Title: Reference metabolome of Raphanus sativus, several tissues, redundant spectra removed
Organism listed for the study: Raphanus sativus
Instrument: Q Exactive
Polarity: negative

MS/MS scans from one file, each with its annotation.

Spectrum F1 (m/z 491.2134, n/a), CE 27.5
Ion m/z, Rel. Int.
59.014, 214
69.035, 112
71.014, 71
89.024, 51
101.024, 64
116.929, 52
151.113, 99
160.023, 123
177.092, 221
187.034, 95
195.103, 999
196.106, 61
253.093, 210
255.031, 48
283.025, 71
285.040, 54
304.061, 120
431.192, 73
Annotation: The ion is C22H35O12-. Confidence 1.00.

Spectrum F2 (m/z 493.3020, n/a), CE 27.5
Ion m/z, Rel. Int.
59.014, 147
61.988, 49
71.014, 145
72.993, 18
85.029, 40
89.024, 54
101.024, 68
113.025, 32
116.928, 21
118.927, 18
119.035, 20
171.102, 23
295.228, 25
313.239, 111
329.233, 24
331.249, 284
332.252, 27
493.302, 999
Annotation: The ion is C24H45O10-. Confidence 1.00.

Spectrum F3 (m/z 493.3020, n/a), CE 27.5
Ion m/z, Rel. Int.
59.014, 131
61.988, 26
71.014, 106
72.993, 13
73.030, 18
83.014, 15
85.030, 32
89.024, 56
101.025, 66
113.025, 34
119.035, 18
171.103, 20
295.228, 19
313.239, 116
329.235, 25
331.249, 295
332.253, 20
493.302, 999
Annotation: Fragments: 331.249 C18H35O5-, 313.239 C18H33O4-, 101.025 C4H5O3-, 89.024 C3H5O3-, 71.014 C3H3O2-, 59.014 C2H3O2-. The ion is C24H45O10-. Confidence 1.00.

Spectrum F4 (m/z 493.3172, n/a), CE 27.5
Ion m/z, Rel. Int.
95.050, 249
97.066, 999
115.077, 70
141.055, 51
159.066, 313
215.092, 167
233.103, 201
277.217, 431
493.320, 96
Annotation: Best ion formula, uncertain: C28H45O7-. Confidence 0.84.

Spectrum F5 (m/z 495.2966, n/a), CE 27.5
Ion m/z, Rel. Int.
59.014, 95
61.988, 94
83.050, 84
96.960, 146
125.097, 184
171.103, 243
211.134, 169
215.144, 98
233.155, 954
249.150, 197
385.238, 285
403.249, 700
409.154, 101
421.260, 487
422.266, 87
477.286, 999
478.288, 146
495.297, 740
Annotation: Peaks explained: 477.286 C27H41O7-, 233.155 C15H21O2-. The ion is C27H43O8-. Confidence 0.98.

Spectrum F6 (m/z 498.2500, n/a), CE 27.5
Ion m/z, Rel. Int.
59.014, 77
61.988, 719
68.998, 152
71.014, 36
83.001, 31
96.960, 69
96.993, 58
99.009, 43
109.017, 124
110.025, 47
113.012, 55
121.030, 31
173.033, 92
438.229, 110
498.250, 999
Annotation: Fragments: 438.229 C26H32NO5-, 68.998 C3HO2-. Best ion formula, uncertain: C28H36NO7-. Confidence 0.51.

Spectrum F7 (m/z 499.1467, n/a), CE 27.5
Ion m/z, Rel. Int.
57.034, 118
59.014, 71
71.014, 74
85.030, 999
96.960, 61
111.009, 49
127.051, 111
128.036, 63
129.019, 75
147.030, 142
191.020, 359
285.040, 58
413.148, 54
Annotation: Peaks explained: 191.020 C6H7O7-, 85.030 C4H5O2-. C22H27O13-; most likely C22H28O13 as [M-H]-. No structure assigned. Confidence 0.95.

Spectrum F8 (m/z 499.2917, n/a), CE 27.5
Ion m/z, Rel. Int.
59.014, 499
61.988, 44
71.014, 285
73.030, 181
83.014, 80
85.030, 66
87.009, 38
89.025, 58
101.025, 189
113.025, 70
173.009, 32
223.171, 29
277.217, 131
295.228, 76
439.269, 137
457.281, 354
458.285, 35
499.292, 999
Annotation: The ion is C26H43O9-. Confidence 0.98.

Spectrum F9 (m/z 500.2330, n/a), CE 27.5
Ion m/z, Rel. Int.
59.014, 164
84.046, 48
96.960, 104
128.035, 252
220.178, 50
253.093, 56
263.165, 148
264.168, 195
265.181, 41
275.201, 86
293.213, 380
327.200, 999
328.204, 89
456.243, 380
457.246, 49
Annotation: Assigned ions: 456.243 C21H32F2N5O4-, 293.213 C18H29O3-, 128.035 C5H6NO3-. Best formula C22H33F2N5O6 as [M-H]-; not identified further.

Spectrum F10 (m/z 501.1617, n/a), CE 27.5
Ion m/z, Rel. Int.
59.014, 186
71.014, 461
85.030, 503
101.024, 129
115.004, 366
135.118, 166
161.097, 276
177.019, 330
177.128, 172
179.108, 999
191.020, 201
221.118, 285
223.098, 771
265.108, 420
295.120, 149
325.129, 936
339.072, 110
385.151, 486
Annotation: The ion is C22H29O13-. Confidence 0.99.

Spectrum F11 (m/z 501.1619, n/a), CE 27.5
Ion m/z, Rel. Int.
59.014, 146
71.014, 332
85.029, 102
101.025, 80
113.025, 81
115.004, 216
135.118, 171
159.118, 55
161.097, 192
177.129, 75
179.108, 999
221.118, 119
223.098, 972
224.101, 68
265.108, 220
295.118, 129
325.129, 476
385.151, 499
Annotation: Fragments: 385.151 C18H25O9-, 223.098 C12H15O4-, 179.108 C11H15O2-, 71.014 C3H3O2-. C22H29O13-; most likely C22H30O13 as [M-H]-. No structure assigned. Confidence 0.94.

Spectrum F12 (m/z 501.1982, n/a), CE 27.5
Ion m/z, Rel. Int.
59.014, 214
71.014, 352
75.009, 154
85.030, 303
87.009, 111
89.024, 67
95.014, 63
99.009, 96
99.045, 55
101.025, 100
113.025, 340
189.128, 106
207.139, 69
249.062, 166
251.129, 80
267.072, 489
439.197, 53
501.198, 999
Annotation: C23H33O12-; most likely C23H34O12 as [M-H]-. No structure assigned. Confidence 0.99.

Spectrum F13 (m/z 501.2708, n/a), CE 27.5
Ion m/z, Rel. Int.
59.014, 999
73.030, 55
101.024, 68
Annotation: Fragment formulas: 101.024 C4H5O3-, 73.030 C3H5O2-, 59.014 C2H3O2-. Formula only (level 4): ion C25H41O10-; adduct uncertain.

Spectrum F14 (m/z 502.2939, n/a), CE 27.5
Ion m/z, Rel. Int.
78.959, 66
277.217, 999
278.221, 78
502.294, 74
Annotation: Peaks explained: 277.217 C18H29O2-, 78.959 O3P-. C25H45NO7P-; most likely C25H46NO7P as [M-H]-. No structure assigned. Likely class: Glycerophospholipids. Confidence 0.99.
Ranked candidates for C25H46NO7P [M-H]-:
- CCC=CCC=CCC=CCCCCCCCC(=O)OCC(O)COP(=O)(O)OCCN(C)C 0.43
- other 0.57

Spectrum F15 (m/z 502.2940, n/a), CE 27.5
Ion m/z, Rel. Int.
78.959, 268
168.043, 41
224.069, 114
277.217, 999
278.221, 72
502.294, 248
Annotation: Fragment formulas: 277.217 C18H29O2-, 224.069 C7H15NO5P-, 168.043 C4H11NO4P-, 78.959 O3P-. C25H45NO7P-; most likely C25H46NO7P as [M-H]-. No structure assigned. Likely class: Glycerophospholipids. Confidence 0.99.
Ranked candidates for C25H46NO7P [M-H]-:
- CCC=CCC=CCC=CCCCCCCCC(=O)OCC(O)COP(=O)(O)OCCN(C)C 0.43
- other 0.57

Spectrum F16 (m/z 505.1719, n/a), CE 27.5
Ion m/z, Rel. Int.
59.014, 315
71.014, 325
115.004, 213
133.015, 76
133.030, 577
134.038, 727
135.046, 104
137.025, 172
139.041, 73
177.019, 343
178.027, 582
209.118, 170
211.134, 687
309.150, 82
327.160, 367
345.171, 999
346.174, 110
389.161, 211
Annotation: C25H29O11-; most likely C25H30O11 as [M-H]-. No structure assigned. Confidence 0.97.

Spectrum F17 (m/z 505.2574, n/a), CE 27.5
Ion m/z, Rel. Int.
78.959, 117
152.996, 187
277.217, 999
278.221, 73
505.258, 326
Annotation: Lipid: LPG 18:3 (C24H43O9P, [M-H]-).

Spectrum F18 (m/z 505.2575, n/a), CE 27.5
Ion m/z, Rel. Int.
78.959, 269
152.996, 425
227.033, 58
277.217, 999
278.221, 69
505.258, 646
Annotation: Fragments: 277.217 C18H29O2-, 152.996 C3H6O5P-, 78.959 O3P-. Lipid: LPG 18:3 (C24H43O9P, [M-H]-). The chain is known only by its carbons and double bonds.

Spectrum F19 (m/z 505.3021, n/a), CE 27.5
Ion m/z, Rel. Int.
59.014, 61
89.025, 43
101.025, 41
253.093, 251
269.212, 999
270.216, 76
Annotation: Peaks explained: 269.212 C16H29O3-, 253.093 C9H17O8-. Best ion formula, uncertain: C25H45O10-. Confidence 0.51.

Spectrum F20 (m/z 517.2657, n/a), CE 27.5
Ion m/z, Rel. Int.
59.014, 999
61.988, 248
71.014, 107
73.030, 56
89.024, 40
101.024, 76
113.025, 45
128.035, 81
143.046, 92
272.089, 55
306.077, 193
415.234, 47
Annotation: The ion is C25H41O11-. Confidence 0.96.
